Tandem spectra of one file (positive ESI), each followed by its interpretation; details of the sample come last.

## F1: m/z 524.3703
- 524.3698 / 100 (C26H55NO7P+ (precursor))
- 184.0736 / 56 (C5H15NO4P+)
- 506.3602 / 40 (C26H53NO6P+ (loss of H2O))
- 104.1083 / 18
- 341.3056 / 8 (C21H41O3+)
- 125.0004 / 6 (C2H6O4P+)
- 86.0980 / 5
- 522.6907 / 3
- 258.1101 / 3 (C8H21NO6P+)
- 447.2857 / 3 (C23H44O6P+ (loss of C3H11NO))
- 166.0630 / 2
- 60.0836 / 1
- 163.0157 / 1
-> Fragments are those of a lysophosphatidylcholine. Mass fits LPC 18:0, C26H54NO7P, as [M+H]+. Retention 2.4 min.

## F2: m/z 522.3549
- 522.3538 / 100 (C26H53NO7P+ (precursor))
- 184.0733 / 50 (C5H15NO4P+)
- 504.3446 / 20 (C26H51NO6P+ (loss of H2O))
- 104.1076 / 13 (C5H14NO+)
- 124.9995 / 4 (C2H6O4P+)
- 339.2889 / 3 (C21H39O3+)
- 86.0973 / 3 (C5H12N+)
- 520.6813 / 2
- 445.2699 / 2
- 258.1100 / 1
- 166.0629 / 1
- 60.0829 / 1
-> Lipid: LPC 18:1 (C26H52NO7P, [M+H]+). Double-bond position and branching are not determined. Retention 1.8 min.

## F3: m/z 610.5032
- 575.4666 / 100 (C36H63O5+ (loss of H2O + NH3))
- 593.4758 / 61 (C36H65O6+ (loss of NH3))
- 279.2326 / 53 (C18H31O2+)
- 557.4570 / 46 (C36H61O4+ (loss of 2 H2O + NH3))
- 610.5062 / 20 (C36H68NO6+ (precursor))
- 403.3544 / 19 (C27H47O2+)
- 277.2140 / 13
- 389.3458 / 8
- 313.2384 / 8 (C18H33O4+)
- 539.4464 / 7 (C36H59O3+ (loss of H9NO3))
- 315.2550 / 7
- 529.4571 / 7
- 297.2387 / 7
- 391.3539 / 6
- 295.2291 / 5
- 592.3661 / 5
- 521.4503 / 4
- 550.3428 / 4
- 259.2064 / 4
- 261.2203 / 4
- 135.1157 / 3
- 209.1551 / 3
-> Ion C36H68NO6+, likely [M+NH4]+ of C36H64O6; structure open. (p = 0.97). Retention 2.3 min.

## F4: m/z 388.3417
- 371.3155 / 100 (C22H43O4+ (loss of NH3))
- 129.0540 / 69 (C6H9O3+)
- 259.1900 / 24 (C14H27O4+)
- 147.0650 / 20 (C6H11O4+)
- 111.0434 / 20 (C6H7O2+)
- 241.1791 / 16
- 101.0595 / 12 (C5H9O2+)
- 388.3423 / 7 (C22H46NO4+ (precursor))
- 371.2252 / 4
- 71.0863 / 4 (C5H11+)
- 57.0723 / 3
- 55.0561 / 3
- 83.0494 / 2
- 370.1410 / 1
- 89.0595 / 1
-> The ion is C22H46NO4+. Class: Fatty Acyls. (p = 1.00). Retention 4.3 min.

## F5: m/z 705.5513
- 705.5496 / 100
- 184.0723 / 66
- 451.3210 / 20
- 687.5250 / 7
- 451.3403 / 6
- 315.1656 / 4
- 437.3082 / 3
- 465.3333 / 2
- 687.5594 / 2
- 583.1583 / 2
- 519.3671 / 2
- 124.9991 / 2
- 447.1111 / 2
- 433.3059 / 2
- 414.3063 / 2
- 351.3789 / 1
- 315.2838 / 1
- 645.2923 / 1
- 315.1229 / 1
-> No annotation. Retention 4.5 min.

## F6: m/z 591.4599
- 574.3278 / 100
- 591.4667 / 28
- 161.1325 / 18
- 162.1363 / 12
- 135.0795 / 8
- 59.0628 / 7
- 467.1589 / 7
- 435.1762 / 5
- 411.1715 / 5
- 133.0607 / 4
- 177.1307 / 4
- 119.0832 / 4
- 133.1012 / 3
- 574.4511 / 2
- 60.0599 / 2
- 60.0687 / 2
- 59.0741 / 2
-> No annotation. Retention 3.0 min.

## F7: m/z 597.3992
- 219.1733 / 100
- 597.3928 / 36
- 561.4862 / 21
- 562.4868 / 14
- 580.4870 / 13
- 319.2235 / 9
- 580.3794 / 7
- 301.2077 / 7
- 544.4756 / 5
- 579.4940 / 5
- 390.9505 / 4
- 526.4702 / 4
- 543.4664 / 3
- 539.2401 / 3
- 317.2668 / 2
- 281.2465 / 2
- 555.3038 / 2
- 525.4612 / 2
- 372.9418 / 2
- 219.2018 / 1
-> Unassigned. Retention 3.4 min.

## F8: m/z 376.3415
- 341.3042 / 100 (C21H41O3+ (loss of H2O + NH3))
- 359.3139 / 51 (C21H43O4+ (loss of NH3))
- 267.2670 / 22 (C18H35O+)
- 376.3435 / 6 (C21H46NO4+ (precursor))
- 285.2766 / 5 (C18H37O2+ (loss of C3H9NO2))
- 95.0870 / 4
- 57.0714 / 3
- 71.0867 / 3
- 85.1009 / 2
- 249.2545 / 2
- 109.1005 / 2
- 81.0706 / 2
- 123.1146 / 2
- 137.1312 / 1
- 97.1017 / 1
- 83.0864 / 1
- 67.0565 / 1
- 69.0695 / 1
- 111.1162 / 1
- 99.1178 / 1
-> Ion C21H46NO4+, likely [M+NH4]+ of C21H42O4; structure open. (p = 1.00). Retention 3.7 min.

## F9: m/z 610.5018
- 575.4648 / 100 (C36H63O5+ (loss of H2O + NH3))
- 593.4731 / 63 (C36H65O6+ (loss of NH3))
- 557.4550 / 56 (C36H61O4+ (loss of 2 H2O + NH3))
- 610.5019 / 22 (C36H68NO6+ (precursor))
- 279.2308 / 11 (C18H31O2+)
- 523.3568 / 11
- 403.3561 / 10 (C27H47O2+)
- 435.3442 / 10 (C27H47O4+)
- 389.3404 / 10 (C26H45O2+)
- 539.4451 / 9 (C36H59O3+ (loss of H9NO3))
- 521.4352 / 5 (C36H57O2+ (loss of H11NO4))
- 463.3406 / 4
- 401.3415 / 4
- 277.2144 / 4
- 461.3615 / 4
- 391.3553 / 3
- 522.3547 / 3
- 417.3335 / 3
- 475.3741 / 3
- 419.3516 / 2
- 184.0740 / 2
- 295.2285 / 2
-> Ion C36H68NO6+, likely [M+NH4]+ of C36H64O6; structure open. (p = 0.98). Retention 1.8 min.

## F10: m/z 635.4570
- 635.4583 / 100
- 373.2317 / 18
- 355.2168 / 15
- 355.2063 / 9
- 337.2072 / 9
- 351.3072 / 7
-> No confident match or formula. Retention 3.2 min.

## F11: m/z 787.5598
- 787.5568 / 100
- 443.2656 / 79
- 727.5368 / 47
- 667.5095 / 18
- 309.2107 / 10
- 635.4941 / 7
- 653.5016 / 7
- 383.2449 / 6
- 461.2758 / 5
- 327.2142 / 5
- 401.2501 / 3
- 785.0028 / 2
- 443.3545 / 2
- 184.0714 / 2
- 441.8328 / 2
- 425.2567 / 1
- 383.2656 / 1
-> No confident match or formula. Retention 3.3 min.

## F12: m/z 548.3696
- 548.3694 / 100 (C28H55NO7P+ (precursor))
- 184.0730 / 22 (C5H15NO4P+)
- 531.2715 / 19
- 489.2375 / 8
- 530.3575 / 7 (C28H53NO6P+ (loss of H2O))
- 104.1071 / 7 (C5H14NO+)
- 119.0858 / 6 (C9H11+)
- 397.1977 / 2
- 263.1257 / 2
- 251.1434 / 1 (C18H19O+)
- 86.0972 / 1 (C5H12N+)
- 133.0639 / 1 (C9H9O+)
- 125.0010 / 1
- 411.1770 / 1
- 492.2764 / 1
- 365.3081 / 1
- 488.3029 / 1
- 258.1053 / 1
-> Level 3: LPC 20:2 | C28H54NO7P | [M+H]+. Retention 2.0 min.

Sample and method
Source: Homo sapiens
Study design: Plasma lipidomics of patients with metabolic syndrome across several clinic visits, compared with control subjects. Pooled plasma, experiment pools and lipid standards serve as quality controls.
Time: visit 3
Material: plasma
Clinical group: metabolic syndrome
Dataset: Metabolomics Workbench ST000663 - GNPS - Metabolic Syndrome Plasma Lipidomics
